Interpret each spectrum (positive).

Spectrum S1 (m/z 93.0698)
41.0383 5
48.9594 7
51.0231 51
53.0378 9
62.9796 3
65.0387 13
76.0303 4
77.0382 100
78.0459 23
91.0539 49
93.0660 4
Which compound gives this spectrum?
The ion is C7H9+.
Assigned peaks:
m/z 41.0383 C3H5+ loss of C4H4
m/z 51.0231 C4H3+ loss of C3H6
m/z 53.0378 C4H5+ loss of C3H4
m/z 65.0387 C5H5+ loss of C2H4
m/z 77.0382 C6H5+ loss of CH4
m/z 78.0459 C6H6+•

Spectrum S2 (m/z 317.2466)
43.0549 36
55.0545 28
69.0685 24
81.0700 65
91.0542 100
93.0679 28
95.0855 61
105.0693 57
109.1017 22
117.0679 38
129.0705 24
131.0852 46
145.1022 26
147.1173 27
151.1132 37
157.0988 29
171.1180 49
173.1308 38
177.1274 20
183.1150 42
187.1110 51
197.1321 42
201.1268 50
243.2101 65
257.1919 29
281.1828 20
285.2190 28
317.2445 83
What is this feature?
The ion is C21H33O2+.
Assigned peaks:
m/z 43.0549 C3H7+
m/z 55.0545 C4H7+
m/z 81.0700 C6H9+
m/z 91.0542 C7H7+
m/z 95.0855 C7H11+
m/z 105.0693 C8H9+
m/z 109.1017 C8H13+
m/z 129.0705 C10H9+
m/z 131.0852 C10H11+
m/z 147.1173 C11H15+
m/z 177.1274 C12H17O+
m/z 187.1110 C13H15O+
m/z 201.1268 C14H17O+
m/z 243.2101 C18H27+ loss of C3H6O2
m/z 317.2445 precursor

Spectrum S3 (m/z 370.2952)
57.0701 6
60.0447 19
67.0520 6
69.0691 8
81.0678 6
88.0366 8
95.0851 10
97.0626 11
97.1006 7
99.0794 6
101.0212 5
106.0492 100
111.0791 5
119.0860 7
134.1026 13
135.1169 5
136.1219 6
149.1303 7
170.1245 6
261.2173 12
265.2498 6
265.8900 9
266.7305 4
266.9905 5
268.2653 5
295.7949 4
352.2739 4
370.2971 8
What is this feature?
The ion is C21H40NO4+.
Assigned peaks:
m/z 57.0701 C4H9+
m/z 60.0447 C2H6NO+
m/z 69.0691 C5H9+
m/z 95.0851 C7H11+
m/z 97.1006 C7H13+
m/z 99.0794 C6H11O+
m/z 106.0492 C3H8NO3+
m/z 119.0860 C9H11+
m/z 135.1169 C10H15+
m/z 370.2971 precursor

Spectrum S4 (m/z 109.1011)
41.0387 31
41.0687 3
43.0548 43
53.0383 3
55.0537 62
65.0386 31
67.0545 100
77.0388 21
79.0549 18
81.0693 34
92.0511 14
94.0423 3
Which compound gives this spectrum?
The ion is C8H13+.
Assigned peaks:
m/z 41.0387 C3H5+ loss of C5H8
m/z 43.0548 C3H7+ loss of C5H6
m/z 55.0537 C4H7+ loss of C4H6
m/z 65.0386 C5H5+ loss of C3H8
m/z 67.0545 C5H7+ loss of C3H6
m/z 79.0549 C6H7+ loss of C2H6
m/z 81.0693 C6H9+ loss of C2H4

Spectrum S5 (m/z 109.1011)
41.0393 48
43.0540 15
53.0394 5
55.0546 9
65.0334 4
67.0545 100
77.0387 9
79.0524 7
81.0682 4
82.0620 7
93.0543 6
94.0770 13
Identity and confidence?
The ion is C8H13+.
Assigned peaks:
m/z 41.0393 C3H5+ loss of C5H8
m/z 43.0540 C3H7+ loss of C5H6
m/z 53.0394 C4H5+ loss of C4H8
m/z 55.0546 C4H7+ loss of C4H6
m/z 67.0545 C5H7+ loss of C3H6

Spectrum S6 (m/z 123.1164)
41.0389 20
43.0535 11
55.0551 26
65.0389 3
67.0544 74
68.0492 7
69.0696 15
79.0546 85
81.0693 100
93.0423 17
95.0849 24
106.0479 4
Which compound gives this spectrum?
The ion is C9H15+.
Assigned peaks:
m/z 41.0389 C3H5+ loss of C6H10
m/z 43.0535 C3H7+ loss of C6H8
m/z 55.0551 C4H7+ loss of C5H8
m/z 67.0544 C5H7+ loss of C4H8
m/z 69.0696 C5H9+ loss of C4H6
m/z 79.0546 C6H7+ loss of C3H8
m/z 81.0693 C6H9+ loss of C3H6
m/z 95.0849 C7H11+ loss of C2H4

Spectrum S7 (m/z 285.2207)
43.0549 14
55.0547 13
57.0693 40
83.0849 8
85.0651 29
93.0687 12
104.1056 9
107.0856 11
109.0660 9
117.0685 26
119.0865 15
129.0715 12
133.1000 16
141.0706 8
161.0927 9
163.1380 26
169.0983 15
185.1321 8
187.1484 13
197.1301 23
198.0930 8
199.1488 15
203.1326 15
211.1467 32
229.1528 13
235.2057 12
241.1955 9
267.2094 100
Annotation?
The ion is C20H29O+.
Assigned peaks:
m/z 43.0549 C3H7+
m/z 55.0547 C4H7+
m/z 57.0693 C4H9+
m/z 83.0849 C6H11+
m/z 85.0651 C5H9O+
m/z 107.0856 C8H11+
m/z 141.0706 C11H9+
m/z 185.1321 C14H17+
m/z 187.1484 C14H19+ loss of C6H10O
m/z 199.1488 C15H19+ loss of C5H10O
m/z 211.1467 C16H19+ loss of C4H10O
m/z 235.2057 C16H27O+ loss of C4H2
m/z 241.1955 C18H25+ loss of C2H4O
m/z 267.2094 C20H27+ loss of H2O

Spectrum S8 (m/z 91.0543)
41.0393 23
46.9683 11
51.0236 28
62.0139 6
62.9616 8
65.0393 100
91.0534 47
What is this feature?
The ion is C7H7+.
Assigned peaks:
m/z 41.0393 C3H5+ loss of C4H2
m/z 51.0236 C4H3+ loss of C3H4
m/z 65.0393 C5H5+ loss of C2H2
m/z 91.0534 precursor

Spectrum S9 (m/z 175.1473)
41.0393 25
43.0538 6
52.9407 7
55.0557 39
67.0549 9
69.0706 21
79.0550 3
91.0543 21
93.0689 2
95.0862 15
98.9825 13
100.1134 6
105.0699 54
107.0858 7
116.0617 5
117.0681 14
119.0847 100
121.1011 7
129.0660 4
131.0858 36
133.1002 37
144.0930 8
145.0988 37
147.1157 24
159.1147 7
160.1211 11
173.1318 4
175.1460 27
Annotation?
The ion is C13H19+.
Assigned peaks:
m/z 41.0393 C3H5+
m/z 43.0538 C3H7+
m/z 67.0549 C5H7+
m/z 69.0706 C5H9+
m/z 91.0543 C7H7+ loss of C6H12
m/z 95.0862 C7H11+ loss of C6H8
m/z 105.0699 C8H9+ loss of C5H10
m/z 107.0858 C8H11+ loss of C5H8
m/z 119.0847 C9H11+ loss of C4H8
m/z 121.1011 C9H13+ loss of C4H6
m/z 131.0858 C10H11+ loss of C3H8
m/z 133.1002 C10H13+ loss of C3H6
m/z 147.1157 C11H15+ loss of C2H4
m/z 175.1460 precursor

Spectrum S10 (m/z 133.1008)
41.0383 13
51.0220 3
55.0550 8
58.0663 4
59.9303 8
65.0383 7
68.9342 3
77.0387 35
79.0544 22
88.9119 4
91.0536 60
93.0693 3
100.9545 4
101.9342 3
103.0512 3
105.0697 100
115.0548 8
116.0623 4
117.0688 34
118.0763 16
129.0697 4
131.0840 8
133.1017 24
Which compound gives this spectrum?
The ion is C10H13+. Likely class: Benzene and substituted derivatives.
Assigned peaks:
m/z 41.0383 C3H5+ loss of C7H8
m/z 55.0550 C4H7+ loss of C6H6
m/z 65.0383 C5H5+ loss of C5H8
m/z 77.0387 C6H5+ loss of C4H8
m/z 79.0544 C6H7+ loss of C4H6
m/z 91.0536 C7H7+ loss of C3H6
m/z 105.0697 C8H9+ loss of C2H4
m/z 117.0688 C9H9+ loss of CH4
m/z 133.1017 precursor

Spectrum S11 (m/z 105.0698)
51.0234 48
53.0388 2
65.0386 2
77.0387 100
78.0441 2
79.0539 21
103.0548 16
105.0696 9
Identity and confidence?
The ion is C8H9+. May be an in-source fragment of S9.
Assigned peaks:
m/z 51.0234 C4H3+ loss of C4H6
m/z 77.0387 C6H5+ loss of C2H4
m/z 79.0539 C6H7+ loss of C2H2
m/z 105.0696 precursor

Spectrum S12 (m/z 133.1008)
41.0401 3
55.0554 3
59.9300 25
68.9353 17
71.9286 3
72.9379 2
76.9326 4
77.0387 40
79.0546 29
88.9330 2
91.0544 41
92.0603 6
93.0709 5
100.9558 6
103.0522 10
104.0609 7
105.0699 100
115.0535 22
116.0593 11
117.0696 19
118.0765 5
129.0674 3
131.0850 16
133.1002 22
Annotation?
The ion is C10H13+. Possibly formed in the source.
Assigned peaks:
m/z 77.0387 C6H5+ loss of C4H8
m/z 79.0546 C6H7+ loss of C4H6
m/z 91.0544 C7H7+ loss of C3H6
m/z 105.0699 C8H9+ loss of C2H4
m/z 117.0696 C9H9+ loss of CH4
m/z 133.1002 precursor

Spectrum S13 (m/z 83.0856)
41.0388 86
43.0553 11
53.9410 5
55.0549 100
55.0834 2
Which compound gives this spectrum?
The ion is C6H11+.
Assigned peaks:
m/z 41.0388 C3H5+ loss of C3H6
m/z 55.0549 C4H7+ loss of C2H4

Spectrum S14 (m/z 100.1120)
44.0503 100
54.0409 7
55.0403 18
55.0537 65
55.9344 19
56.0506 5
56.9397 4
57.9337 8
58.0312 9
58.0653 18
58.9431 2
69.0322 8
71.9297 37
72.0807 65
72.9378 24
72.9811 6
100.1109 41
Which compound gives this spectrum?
Likely formula C6H13N ([M+H]+, ion C6H14N+).
Assigned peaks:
m/z 44.0503 C2H6N+ loss of C4H8
m/z 55.0537 C4H7+ loss of C2H7N
m/z 58.0653 C3H8N+ loss of C3H6
m/z 72.0807 C4H10N+ loss of C2H4
m/z 100.1109 precursor
Chance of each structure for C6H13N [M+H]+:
CC1CCCCN1 0.23
4-Methylpiperidine, CC1CCNCC1 0.06
Hexamethyleneimine, C1CCCNCC1 0.05
Cyclohexylamine, NC1CCCCC1 0.05
none of these 0.61

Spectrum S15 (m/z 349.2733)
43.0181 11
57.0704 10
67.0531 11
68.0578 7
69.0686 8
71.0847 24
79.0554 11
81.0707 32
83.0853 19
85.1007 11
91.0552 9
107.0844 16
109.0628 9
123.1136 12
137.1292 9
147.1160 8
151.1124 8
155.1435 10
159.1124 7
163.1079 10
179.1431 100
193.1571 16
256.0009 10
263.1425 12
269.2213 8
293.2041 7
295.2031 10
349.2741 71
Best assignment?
The ion is C22H37O3+.
Assigned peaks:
m/z 43.0181 C2H3O+
m/z 57.0704 C4H9+
m/z 71.0847 C5H11+
m/z 81.0707 C6H9+
m/z 83.0853 C6H11+
m/z 85.1007 C6H13+
m/z 107.0844 C8H11+
m/z 147.1160 C11H15+
m/z 151.1124 C10H15O+
m/z 155.1435 C10H19O+
m/z 179.1431 C12H19O+
m/z 349.2741 precursor
Chance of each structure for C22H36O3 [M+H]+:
12,15-Epoxy-13,14-dimethyleicosa-10,12,14-trienoic acid, CCCCCc1oc(C=CCCCCCCCCC(=O)O)c(C)c1C 0.14
none of these 0.86

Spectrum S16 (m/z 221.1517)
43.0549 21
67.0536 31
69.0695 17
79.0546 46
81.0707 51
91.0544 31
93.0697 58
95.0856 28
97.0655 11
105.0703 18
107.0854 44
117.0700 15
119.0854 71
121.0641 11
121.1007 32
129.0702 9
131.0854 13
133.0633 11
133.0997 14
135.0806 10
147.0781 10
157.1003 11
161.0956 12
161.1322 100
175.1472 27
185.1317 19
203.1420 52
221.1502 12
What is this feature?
The ion is C14H21O2+.
Assigned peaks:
m/z 43.0549 C3H7+
m/z 67.0536 C5H7+
m/z 69.0695 C5H9+
m/z 79.0546 C6H7+
m/z 81.0707 C6H9+
m/z 91.0544 C7H7+
m/z 93.0697 C7H9+
m/z 95.0856 C7H11+
m/z 97.0655 C6H9O+
m/z 105.0703 C8H9+
m/z 107.0854 C8H11+
m/z 117.0700 C9H9+
m/z 119.0854 C9H11+
m/z 121.0641 C8H9O+
m/z 121.1007 C9H13+
m/z 131.0854 C10H11+ loss of C4H10O2
m/z 135.0806 C9H11O+ loss of C5H10O
m/z 157.1003 C12H13+ loss of C2H8O2
m/z 161.0956 C11H13O+ loss of C3H8O
m/z 161.1322 C12H17+ loss of C2H4O2
m/z 175.1472 C13H19+ loss of CH2O2
m/z 185.1317 C14H17+ loss of 2 H2O
m/z 203.1420 C14H19O+ loss of H2O

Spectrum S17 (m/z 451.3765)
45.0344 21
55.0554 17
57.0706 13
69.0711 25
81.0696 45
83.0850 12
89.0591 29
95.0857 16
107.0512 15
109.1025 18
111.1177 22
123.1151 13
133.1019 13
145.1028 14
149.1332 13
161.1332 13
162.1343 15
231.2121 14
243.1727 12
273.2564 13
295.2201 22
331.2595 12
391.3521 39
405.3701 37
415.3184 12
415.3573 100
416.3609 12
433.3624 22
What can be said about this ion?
The ion is C28H51O4+.
Assigned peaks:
m/z 45.0344 C2H5O+
m/z 57.0706 C4H9+
m/z 81.0696 C6H9+
m/z 83.0850 C6H11+
m/z 95.0857 C7H11+
m/z 111.1177 C8H15+
m/z 133.1019 C10H13+
m/z 149.1332 C11H17+
m/z 161.1332 C12H17+
m/z 243.1727 C17H23O+
m/z 273.2564 C20H33+
m/z 405.3701 C27H49O2+ loss of CH2O2
m/z 415.3573 C28H47O2+ loss of 2 H2O
Chance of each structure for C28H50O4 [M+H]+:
ergosta-3beta,5alpha,6beta,25-tetrol, CC(CCC(C)C(C)(C)O)C1CCC2C3CC(O)C4(O)CC(O)CCC4(C)C3CCC12C 0.10
CC(C)C(C)CCC(C)C1CCC2C3C(O)C(O)C4(O)CC(O)CCC4(C)C3CCC12C 0.04
none of these 0.86

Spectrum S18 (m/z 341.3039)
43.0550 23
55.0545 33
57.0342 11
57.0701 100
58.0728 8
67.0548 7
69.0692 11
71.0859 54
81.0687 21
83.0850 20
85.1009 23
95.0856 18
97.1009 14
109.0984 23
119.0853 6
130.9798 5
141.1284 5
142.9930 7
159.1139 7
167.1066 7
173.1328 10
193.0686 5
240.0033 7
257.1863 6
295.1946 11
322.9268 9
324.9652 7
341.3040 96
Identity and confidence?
The ion is C21H41O3+.
Assigned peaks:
m/z 43.0550 C3H7+
m/z 55.0545 C4H7+
m/z 57.0342 C3H5O+
m/z 57.0701 C4H9+
m/z 67.0548 C5H7+
m/z 69.0692 C5H9+
m/z 71.0859 C5H11+
m/z 83.0850 C6H11+
m/z 85.1009 C6H13+
m/z 95.0856 C7H11+
m/z 97.1009 C7H13+
m/z 119.0853 C9H11+
m/z 167.1066 C10H15O2+
m/z 173.1328 C13H17+
m/z 341.3040 precursor

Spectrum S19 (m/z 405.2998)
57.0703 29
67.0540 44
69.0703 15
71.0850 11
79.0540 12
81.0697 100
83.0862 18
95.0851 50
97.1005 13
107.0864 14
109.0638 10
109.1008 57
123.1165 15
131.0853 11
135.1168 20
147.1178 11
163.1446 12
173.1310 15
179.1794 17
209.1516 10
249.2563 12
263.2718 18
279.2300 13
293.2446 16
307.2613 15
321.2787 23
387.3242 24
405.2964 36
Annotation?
The ion is C25H41O4+.
Assigned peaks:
m/z 57.0703 C4H9+
m/z 67.0540 C5H7+
m/z 69.0703 C5H9+
m/z 71.0850 C5H11+
m/z 79.0540 C6H7+
m/z 81.0697 C6H9+
m/z 83.0862 C6H11+
m/z 95.0851 C7H11+
m/z 97.1005 C7H13+
m/z 109.0638 C7H9O+
m/z 109.1008 C8H13+
m/z 123.1165 C9H15+
m/z 131.0853 C10H11+
m/z 135.1168 C10H15+
m/z 179.1794 C13H23+
m/z 249.2563 C18H33+
m/z 263.2718 C19H35+
m/z 279.2300 C18H31O2+
m/z 307.2613 C20H35O2+ loss of C5H6O2
m/z 321.2787 C21H37O2+ loss of C4H4O2
m/z 405.2964 precursor

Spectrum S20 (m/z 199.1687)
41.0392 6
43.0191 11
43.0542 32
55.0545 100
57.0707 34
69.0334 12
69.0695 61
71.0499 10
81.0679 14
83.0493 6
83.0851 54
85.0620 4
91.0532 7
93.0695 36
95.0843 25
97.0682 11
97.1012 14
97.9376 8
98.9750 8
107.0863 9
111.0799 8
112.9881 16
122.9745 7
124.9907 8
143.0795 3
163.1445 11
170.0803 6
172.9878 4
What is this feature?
The ion is C12H23O2+.
Assigned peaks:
m/z 41.0392 C3H5+
m/z 43.0542 C3H7+
m/z 55.0545 C4H7+
m/z 57.0707 C4H9+
m/z 69.0334 C4H5O+
m/z 69.0695 C5H9+
m/z 71.0499 C4H7O+
m/z 83.0493 C5H7O+
m/z 83.0851 C6H11+
m/z 91.0532 C7H7+
m/z 93.0695 C7H9+
m/z 97.1012 C7H13+
m/z 107.0863 C8H11+ loss of C4H12O2
m/z 111.0799 C7H11O+ loss of C5H12O

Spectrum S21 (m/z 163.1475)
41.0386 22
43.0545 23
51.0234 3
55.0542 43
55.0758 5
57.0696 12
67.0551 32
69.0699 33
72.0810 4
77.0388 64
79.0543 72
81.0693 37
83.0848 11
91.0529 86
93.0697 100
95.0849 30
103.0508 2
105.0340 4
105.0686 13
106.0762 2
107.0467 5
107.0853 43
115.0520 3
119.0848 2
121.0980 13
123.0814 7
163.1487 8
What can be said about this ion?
The ion is C12H19+.
Assigned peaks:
m/z 41.0386 C3H5+
m/z 43.0545 C3H7+
m/z 55.0542 C4H7+
m/z 57.0696 C4H9+
m/z 67.0551 C5H7+ loss of C7H12
m/z 69.0699 C5H9+ loss of C7H10
m/z 77.0388 C6H5+ loss of C6H14
m/z 79.0543 C6H7+ loss of C6H12
m/z 81.0693 C6H9+ loss of C6H10
m/z 83.0848 C6H11+ loss of C6H8
m/z 93.0697 C7H9+ loss of C5H10
m/z 95.0849 C7H11+ loss of C5H8
m/z 107.0853 C8H11+ loss of C4H8
m/z 163.1487 precursor

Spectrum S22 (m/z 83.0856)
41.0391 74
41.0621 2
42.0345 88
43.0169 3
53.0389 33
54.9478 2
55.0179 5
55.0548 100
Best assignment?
The ion is C6H11+.
Assigned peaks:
m/z 41.0391 C3H5+ loss of C3H6
m/z 53.0389 C4H5+ loss of C2H6
m/z 55.0548 C4H7+ loss of C2H4

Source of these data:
Species: Homo sapiens
Instrument: 6545 Q-TOF LC/MS
Title: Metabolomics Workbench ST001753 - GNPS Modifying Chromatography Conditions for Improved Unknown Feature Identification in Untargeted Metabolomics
Tags: GNPS
